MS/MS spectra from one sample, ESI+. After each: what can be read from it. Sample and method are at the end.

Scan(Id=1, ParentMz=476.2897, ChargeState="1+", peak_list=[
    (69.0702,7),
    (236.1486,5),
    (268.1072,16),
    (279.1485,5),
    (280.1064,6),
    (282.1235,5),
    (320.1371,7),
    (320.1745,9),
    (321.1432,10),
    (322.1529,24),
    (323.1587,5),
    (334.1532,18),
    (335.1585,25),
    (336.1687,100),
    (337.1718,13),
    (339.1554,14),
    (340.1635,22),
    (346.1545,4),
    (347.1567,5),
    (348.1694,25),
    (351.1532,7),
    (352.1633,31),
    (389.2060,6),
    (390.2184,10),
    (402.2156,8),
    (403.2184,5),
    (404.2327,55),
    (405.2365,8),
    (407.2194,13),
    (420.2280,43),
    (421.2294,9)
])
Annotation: C29H38N3O3+; most likely C29H37N3O3 as [M+H]+. No structure assigned. Confidence 0.98. Observed at 9.6 min.
Annotated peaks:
- 69.0702 C5H9+
- 268.1072 C15H14N3O2+
- 279.1485 C18H19N2O+
- 280.1064 C16H14N3O2+
- 282.1235 C16H16N3O2+
- 320.1371 C19H18N3O2+
- 320.1745 C20H22N3O+
- 322.1529 C19H20N3O2+
- 334.1532 C20H20N3O2+
- 336.1687 C20H22N3O2+
- 339.1554 C19H21N3O3+•
- 340.1635 C19H22N3O3+
- 346.1545 C21H20N3O2+
- 348.1694 C21H22N3O2+
- 352.1633 C20H22N3O3+
- 402.2156 C25H28N3O2+ loss of C4H10O
- 404.2327 C25H30N3O2+ loss of C4H8O
- 407.2194 C24H29N3O3+•
- 420.2280 C25H30N3O3+ loss of C4H8

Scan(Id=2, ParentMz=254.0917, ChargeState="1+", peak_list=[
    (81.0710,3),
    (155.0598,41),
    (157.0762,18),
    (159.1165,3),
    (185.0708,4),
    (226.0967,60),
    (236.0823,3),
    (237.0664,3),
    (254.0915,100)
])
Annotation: The ion is C14H12N3O2+. Confidence 1.00. Observed at 9.6 min.
Annotated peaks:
- 155.0598 C10H7N2+ loss of C4H5NO2
- 157.0762 C10H9N2+ loss of C4H3NO2
- 185.0708 C11H9N2O+ loss of C3H3NO
- 226.0967 C13H12N3O+ loss of CO
- 236.0823 C14H10N3O+ loss of H2O
- 237.0664 C14H9N2O2+ loss of NH3
- 254.0915 C14H12N3O2+ (precursor)

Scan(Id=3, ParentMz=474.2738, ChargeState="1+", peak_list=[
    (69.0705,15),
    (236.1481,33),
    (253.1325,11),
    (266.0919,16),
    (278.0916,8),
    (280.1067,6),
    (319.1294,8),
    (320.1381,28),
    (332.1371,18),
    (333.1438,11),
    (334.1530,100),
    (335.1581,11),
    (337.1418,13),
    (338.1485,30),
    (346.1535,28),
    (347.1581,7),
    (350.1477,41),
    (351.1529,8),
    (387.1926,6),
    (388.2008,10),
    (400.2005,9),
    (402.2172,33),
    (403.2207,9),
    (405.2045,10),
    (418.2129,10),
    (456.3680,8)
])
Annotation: C29H36N3O3+; most likely C29H35N3O3 as [M+H]+. No structure assigned. Confidence 0.93. Observed at 9.6 min.
Annotated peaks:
- 69.0705 C5H9+
- 253.1325 C16H17N2O+
- 266.0919 C15H12N3O2+
- 278.0916 C16H12N3O2+
- 280.1067 C16H14N3O2+
- 320.1381 C19H18N3O2+
- 332.1371 C20H18N3O2+
- 334.1530 C20H20N3O2+
- 337.1418 C19H19N3O3+•
- 338.1485 C19H20N3O3+
- 346.1535 C21H20N3O2+
- 350.1477 C20H20N3O3+
- 388.2008 C24H26N3O2+ loss of C5H10O
- 400.2005 C25H26N3O2+ loss of C4H10O
- 402.2172 C25H28N3O2+ loss of C4H8O
- 405.2045 C24H27N3O3+•
- 418.2129 C25H28N3O3+ loss of C4H8

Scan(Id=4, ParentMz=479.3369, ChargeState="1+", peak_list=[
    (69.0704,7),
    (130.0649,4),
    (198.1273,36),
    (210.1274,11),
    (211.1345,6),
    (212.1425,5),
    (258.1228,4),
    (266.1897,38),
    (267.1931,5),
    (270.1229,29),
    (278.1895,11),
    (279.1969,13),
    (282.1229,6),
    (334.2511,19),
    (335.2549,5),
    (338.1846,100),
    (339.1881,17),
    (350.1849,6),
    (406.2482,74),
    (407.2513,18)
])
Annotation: C29H43N4O2+; most likely C29H39N3O2 as [M+NH4]+. No structure assigned. Confidence 0.94. Observed at 9.7 min.
Annotated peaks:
- 69.0704 C5H9+
- 130.0649 C9H8N+
- 198.1273 C14H16N+
- 210.1274 C15H16N+
- 212.1425 C15H18N+
- 258.1228 C14H16N3O2+
- 266.1897 C19H24N+
- 270.1229 C15H16N3O2+
- 278.1895 C20H24N+
- 279.1969 C20H25N+•
- 282.1229 C16H16N3O2+
- 334.2511 C24H32N+
- 338.1846 C20H24N3O2+
- 350.1849 C21H24N3O2+
- 406.2482 C25H32N3O2+ loss of C4H11N
Candidates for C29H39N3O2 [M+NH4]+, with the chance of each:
- echinulin, C=CC(C)(C)c1[nH]c2c(CC=C(C)C)cc(CC=C(C)C)cc2c1CC1N=C(O)C(C)N=C1O 16%
- none of these 84%

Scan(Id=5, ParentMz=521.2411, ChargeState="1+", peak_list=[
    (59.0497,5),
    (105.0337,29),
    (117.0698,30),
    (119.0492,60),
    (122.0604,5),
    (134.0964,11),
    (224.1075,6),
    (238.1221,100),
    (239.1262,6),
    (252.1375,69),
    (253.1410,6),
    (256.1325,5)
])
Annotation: The ion is C33H33N2O4+. Class: Carboxylic acids and derivatives. Confidence 0.99. Observed at 9.7 min.
Annotated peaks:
- 59.0497 C3H7O+
- 105.0337 C7H5O+
- 117.0698 C9H9+
- 119.0492 C8H7O+
- 122.0604 C7H8NO+
- 134.0964 C9H12N+
- 224.1075 C15H14NO+
- 238.1221 C16H16NO+
- 252.1375 C17H18NO+
- 256.1325 C16H18NO2+

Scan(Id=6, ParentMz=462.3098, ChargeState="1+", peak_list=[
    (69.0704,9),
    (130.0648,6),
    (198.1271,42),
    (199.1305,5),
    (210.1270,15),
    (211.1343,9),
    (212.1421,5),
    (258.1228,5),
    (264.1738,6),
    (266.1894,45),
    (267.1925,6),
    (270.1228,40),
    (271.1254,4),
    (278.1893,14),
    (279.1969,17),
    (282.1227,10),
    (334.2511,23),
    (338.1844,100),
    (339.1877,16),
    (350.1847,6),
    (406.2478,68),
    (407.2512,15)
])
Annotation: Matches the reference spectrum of echinulin. Formula C29H39N3O2, ion [M+H]+, structure C=CC(C)(C)c1[nH]c2c(CC=C(C)C)cc(CC=C(C)C)cc2c1CC1NC(=O)C(C)NC1=O. (Carboxylic acids and derivatives). Observed at 9.8 min.
Annotated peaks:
- 130.0648 C9H8N+ indolylmethyl (quinolinium)
- 198.1271 C14H16N+
- 210.1270 C15H16N+
- 212.1421 C15H18N+
- 264.1738 C19H22N+
- 266.1894 C19H24N+
- 270.1228 C15H16N3O2+
- 278.1893 C20H24N+
- 279.1969 C20H25N+•
- 282.1227 C16H16N3O2+
- 334.2511 C24H32N+
- 338.1844 C20H24N3O2+
- 350.1847 C21H24N3O2+
- 406.2478 C25H32N3O2+ loss of C4H8

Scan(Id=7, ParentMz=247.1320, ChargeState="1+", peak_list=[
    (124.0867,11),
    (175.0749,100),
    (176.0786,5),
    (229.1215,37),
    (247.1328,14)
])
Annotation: The ion is C15H19O3+. Confidence 1.00. Observed at 9.8 min.
Annotated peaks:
- 175.0749 C11H11O2+ loss of C4H8O
- 229.1215 C15H17O2+ loss of H2O
- 247.1328 C15H19O3+ (precursor)

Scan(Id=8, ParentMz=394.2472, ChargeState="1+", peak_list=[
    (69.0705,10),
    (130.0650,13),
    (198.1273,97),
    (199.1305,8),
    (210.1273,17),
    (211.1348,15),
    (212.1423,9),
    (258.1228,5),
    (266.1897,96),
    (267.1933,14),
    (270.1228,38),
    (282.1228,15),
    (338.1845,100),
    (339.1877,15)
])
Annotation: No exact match. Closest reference: echinulin, C=CC(C)(C)c1[nH]c2c(CC=C(C)C)cc(CC=C(C)C)cc2c1CC1NC(=O)C(C)NC1=O ([M+H]+ 462.3115), shifted by -68.0626 (-C5H8). Formula C24H31N3O2, [M+H]+. The link is tentative. Observed at 9.8 min.
Annotated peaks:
- 130.0650 C9H8N+
- 198.1273 C14H16N+
- 210.1273 C15H16N+
- 211.1348 C15H17N+•
- 212.1423 C15H18N+
- 258.1228 C14H16N3O2+
- 266.1897 C19H24N+
- 270.1228 C15H16N3O2+
- 282.1228 C16H16N3O2+
- 338.1845 C20H24N3O2+ loss of C4H8

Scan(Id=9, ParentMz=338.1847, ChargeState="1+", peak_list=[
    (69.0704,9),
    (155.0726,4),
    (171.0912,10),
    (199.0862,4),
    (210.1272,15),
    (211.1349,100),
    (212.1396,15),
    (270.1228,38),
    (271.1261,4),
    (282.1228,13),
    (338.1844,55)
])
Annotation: Tentative composition C20H24N3O2+. Confidence 0.82. Observed at 9.8 min.
Annotated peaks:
- 69.0704 C5H9+
- 171.0912 C11H11N2+
- 199.0862 C12H11N2O+
- 210.1272 C15H16N+
- 211.1349 C15H17N+•
- 270.1228 C15H16N3O2+ loss of C5H8
- 282.1228 C16H16N3O2+ loss of C4H8
- 338.1844 C20H24N3O2+ (precursor)

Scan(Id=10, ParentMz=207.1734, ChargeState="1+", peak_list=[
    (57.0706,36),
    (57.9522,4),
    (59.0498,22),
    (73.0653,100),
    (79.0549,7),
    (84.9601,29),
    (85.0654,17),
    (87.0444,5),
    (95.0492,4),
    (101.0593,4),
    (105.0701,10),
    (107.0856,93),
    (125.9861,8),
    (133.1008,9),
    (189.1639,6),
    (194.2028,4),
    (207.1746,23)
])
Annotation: The ion is C14H23O+. Confidence 1.00. Observed at 9.8 min.
Annotated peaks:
- 57.0706 C4H9+
- 59.0498 C3H7O+
- 73.0653 C4H9O+
- 79.0549 C6H7+
- 85.0654 C5H9O+
- 95.0492 C6H7O+
- 105.0701 C8H9+
- 107.0856 C8H11+
- 133.1008 C10H13+ loss of C4H10O
- 189.1639 C14H21+ loss of H2O
- 207.1746 C14H23O+ (precursor)

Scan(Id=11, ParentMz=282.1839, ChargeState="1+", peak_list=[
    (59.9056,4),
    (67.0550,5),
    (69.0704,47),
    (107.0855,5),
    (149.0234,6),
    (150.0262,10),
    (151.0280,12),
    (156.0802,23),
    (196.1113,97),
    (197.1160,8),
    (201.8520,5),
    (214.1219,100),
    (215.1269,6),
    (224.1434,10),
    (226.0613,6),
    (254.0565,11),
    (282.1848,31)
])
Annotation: C19H24NO+; most likely C19H23NO as [M+H]+. No structure assigned. Confidence 0.94. Observed at 9.9 min.
Annotated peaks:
- 67.0550 C5H7+
- 69.0704 C5H9+
- 107.0855 C8H11+
- 156.0802 C11H10N+
- 196.1113 C14H14N+ loss of C5H10O
- 214.1219 C14H16NO+ loss of C5H8
- 224.1434 C16H18N+ loss of C3H6O
- 282.1848 C19H24NO+ (precursor)
Candidates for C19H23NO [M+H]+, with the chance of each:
- C=CC(C)(C)c1[nH]c2cc(CC=C(C)C)ccc2c1C=O 24%
- C=CC(C)(C)c1[nH]c2ccc(CC=C(C)C)cc2c1C=O 22%
- CC(C)=CCC(C)(C=C(C)C=O)c1ccc(C)c(C#N)c1 4%
- none of these 50%

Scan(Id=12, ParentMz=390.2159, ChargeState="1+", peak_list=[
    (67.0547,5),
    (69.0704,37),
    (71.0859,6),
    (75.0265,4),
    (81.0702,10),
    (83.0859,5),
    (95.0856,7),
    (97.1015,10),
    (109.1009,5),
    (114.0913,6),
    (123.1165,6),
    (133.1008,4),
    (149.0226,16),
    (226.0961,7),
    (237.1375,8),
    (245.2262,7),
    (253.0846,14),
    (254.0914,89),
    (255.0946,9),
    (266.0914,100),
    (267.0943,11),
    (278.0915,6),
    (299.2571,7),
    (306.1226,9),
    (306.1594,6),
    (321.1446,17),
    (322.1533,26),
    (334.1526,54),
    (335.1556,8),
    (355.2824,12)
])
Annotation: C24H28N3O2+; most likely C24H27N3O2 as [M+H]+. No structure assigned. Confidence 0.99. Observed at 9.9 min.
Annotated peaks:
- 67.0547 C5H7+
- 69.0704 C5H9+
- 71.0859 C5H11+
- 81.0702 C6H9+
- 83.0859 C6H11+
- 95.0856 C7H11+
- 97.1015 C7H13+
- 109.1009 C8H13+
- 114.0913 C6H12NO+
- 123.1165 C9H15+
- 133.1008 C10H13+
- 226.0961 C13H12N3O+
- 237.1375 C16H17N2+
- 253.0846 C14H11N3O2+•
- 254.0914 C14H12N3O2+
- 266.0914 C15H12N3O2+
- 278.0915 C16H12N3O2+
- 306.1226 C18H16N3O2+ loss of C6H12
- 306.1594 C19H20N3O+ loss of C5H8O
- 322.1533 C19H20N3O2+ loss of C5H8

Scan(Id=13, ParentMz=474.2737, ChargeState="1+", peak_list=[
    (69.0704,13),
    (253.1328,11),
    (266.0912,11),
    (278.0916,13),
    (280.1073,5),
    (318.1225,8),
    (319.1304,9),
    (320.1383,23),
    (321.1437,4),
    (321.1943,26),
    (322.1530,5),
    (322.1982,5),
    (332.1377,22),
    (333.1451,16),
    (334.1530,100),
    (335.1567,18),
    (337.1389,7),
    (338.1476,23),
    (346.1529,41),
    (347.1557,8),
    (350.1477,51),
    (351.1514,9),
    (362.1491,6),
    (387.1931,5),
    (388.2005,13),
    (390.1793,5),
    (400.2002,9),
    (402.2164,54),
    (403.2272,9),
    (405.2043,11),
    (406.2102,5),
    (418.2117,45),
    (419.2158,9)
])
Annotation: C29H36N3O3+; most likely C29H35N3O3 as [M+H]+. No structure assigned. Confidence 0.94. Observed at 10.0 min.
Annotated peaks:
- 69.0704 C5H9+
- 253.1328 C16H17N2O+
- 266.0912 C15H12N3O2+
- 278.0916 C16H12N3O2+
- 280.1073 C16H14N3O2+
- 318.1225 C19H16N3O2+
- 320.1383 C19H18N3O2+
- 321.1943 C21H25N2O+
- 322.1530 C19H20N3O2+
- 332.1377 C20H18N3O2+
- 333.1451 C20H19N3O2+•
- 334.1530 C20H20N3O2+
- 338.1476 C19H20N3O3+
- 346.1529 C21H20N3O2+
- 350.1477 C20H20N3O3+
- 362.1491 C21H20N3O3+
- 388.2005 C24H26N3O2+ loss of C5H10O
- 390.1793 C23H24N3O3+ loss of C6H12
- 400.2002 C25H26N3O2+ loss of C4H10O
- 402.2164 C25H28N3O2+ loss of C4H8O
- 403.2272 C27H31O3+ loss of C2H5N3
- 405.2043 C24H27N3O3+•
- 418.2117 C25H28N3O3+ loss of C4H8

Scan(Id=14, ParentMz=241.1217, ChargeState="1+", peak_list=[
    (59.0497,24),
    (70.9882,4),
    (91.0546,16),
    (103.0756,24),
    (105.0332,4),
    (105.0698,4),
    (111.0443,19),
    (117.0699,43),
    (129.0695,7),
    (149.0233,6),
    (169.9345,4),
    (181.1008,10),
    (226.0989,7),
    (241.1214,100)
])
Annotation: The ion is C16H17O2+. Confidence 1.00. Observed at 10.0 min.
Annotated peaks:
- 59.0497 C3H7O+
- 91.0546 C7H7+
- 103.0756 C5H11O2+
- 105.0332 C7H5O+
- 105.0698 C8H9+
- 111.0443 C6H7O2+
- 117.0699 C9H9+
- 129.0695 C10H9+
- 181.1008 C14H13+ loss of C2H4O2
- 226.0989 C15H14O2+•
- 241.1214 C16H17O2+ (precursor)

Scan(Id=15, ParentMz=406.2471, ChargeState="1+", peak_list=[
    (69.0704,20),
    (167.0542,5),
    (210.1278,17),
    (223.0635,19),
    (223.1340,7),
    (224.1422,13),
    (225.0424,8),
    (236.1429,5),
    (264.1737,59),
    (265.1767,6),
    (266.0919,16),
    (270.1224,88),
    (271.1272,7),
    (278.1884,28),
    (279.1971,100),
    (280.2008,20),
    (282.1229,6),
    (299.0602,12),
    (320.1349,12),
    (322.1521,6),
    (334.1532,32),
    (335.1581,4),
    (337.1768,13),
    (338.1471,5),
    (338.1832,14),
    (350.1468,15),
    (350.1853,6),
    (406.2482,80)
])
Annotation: C25H32N3O2+; most likely C25H31N3O2 as [M+H]+. No structure assigned. Class: Carboxylic acids and derivatives. Confidence 0.97. Observed at 10.0 min.
Annotated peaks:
- 69.0704 C5H9+
- 210.1278 C15H16N+
- 223.0635 C14H9NO2+•
- 224.1422 C16H18N+
- 236.1429 C17H18N+
- 264.1737 C19H22N+
- 266.0919 C15H12N3O2+
- 270.1224 C15H16N3O2+
- 279.1971 C20H25N+•
- 282.1229 C16H16N3O2+
- 334.1532 C20H20N3O2+ loss of C5H12
- 337.1768 C20H23N3O2+•
- 350.1853 C21H24N3O2+ loss of C4H8
- 406.2482 C25H32N3O2+ (precursor)

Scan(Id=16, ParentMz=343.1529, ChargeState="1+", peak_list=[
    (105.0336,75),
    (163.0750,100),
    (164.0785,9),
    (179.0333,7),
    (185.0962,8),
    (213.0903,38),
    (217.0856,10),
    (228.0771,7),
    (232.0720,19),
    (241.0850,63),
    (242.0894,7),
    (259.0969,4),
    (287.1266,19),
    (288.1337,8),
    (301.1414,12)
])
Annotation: The ion is C20H23O5+. Confidence 0.99. Observed at 10.0 min.
Annotated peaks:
- 105.0336 C7H5O+
- 163.0750 C10H11O2+
- 179.0333 C9H7O4+
- 185.0962 C13H13O+
- 213.0903 C14H13O2+
- 217.0856 C13H13O3+
- 232.0720 C13H12O4+•
- 241.0850 C15H13O3+
- 259.0969 C15H15O4+ loss of C5H8O
- 287.1266 C17H19O4+ loss of C3H4O
- 301.1414 C18H21O4+ loss of C2H2O

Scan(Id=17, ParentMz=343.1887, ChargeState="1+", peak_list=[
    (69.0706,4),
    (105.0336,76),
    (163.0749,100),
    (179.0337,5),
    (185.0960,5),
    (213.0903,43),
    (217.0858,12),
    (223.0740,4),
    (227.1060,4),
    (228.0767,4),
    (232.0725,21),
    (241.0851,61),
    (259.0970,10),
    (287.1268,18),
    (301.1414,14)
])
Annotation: The ion is C21H27O4+. Confidence 0.95. Observed at 10.0 min.
Annotated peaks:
- 69.0706 C5H9+
- 105.0336 C7H5O+
- 163.0749 C10H11O2+
- 179.0337 C9H7O4+
- 185.0960 C13H13O+
- 213.0903 C14H13O2+
- 217.0858 C13H13O3+
- 227.1060 C15H15O2+
- 232.0725 C13H12O4+•
- 241.0851 C15H13O3+
- 259.0970 C15H15O4+ loss of C6H12
- 287.1268 C17H19O4+ loss of C4H8
- 301.1414 C18H21O4+ loss of C3H6

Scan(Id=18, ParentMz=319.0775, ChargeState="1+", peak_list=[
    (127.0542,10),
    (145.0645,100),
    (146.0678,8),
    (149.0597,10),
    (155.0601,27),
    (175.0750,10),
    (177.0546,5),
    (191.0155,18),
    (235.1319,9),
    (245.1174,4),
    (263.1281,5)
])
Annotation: C20H15O2S+; most likely C20H14O2S as [M+H]+. No structure assigned. Confidence 0.92. Observed at 10.1 min.
Annotated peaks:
- 127.0542 C10H7+
- 145.0645 C10H9O+
- 149.0597 C9H9O2+
- 191.0155 C10H7O2S+
Candidates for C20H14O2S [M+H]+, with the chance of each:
- 2-naphthalen-2-ylsulfonylnaphthalene, O=S(=O)(c1ccc2ccccc2c1)c1ccc2ccccc2c1 18%
- 1-naphthalen-1-ylsulfonylnaphthalene, O=S(=O)(c1cccc2ccccc12)c1cccc2ccccc12 15%
- 2-naphthalen-1-ylsulfonylnaphthalene, O=S(=O)(c1ccc2ccccc2c1)c1cccc2ccccc12 10%
- none of these 57%

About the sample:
The study covers: Bacteria, Fungi
MS platform: Q Exactive Plus
Study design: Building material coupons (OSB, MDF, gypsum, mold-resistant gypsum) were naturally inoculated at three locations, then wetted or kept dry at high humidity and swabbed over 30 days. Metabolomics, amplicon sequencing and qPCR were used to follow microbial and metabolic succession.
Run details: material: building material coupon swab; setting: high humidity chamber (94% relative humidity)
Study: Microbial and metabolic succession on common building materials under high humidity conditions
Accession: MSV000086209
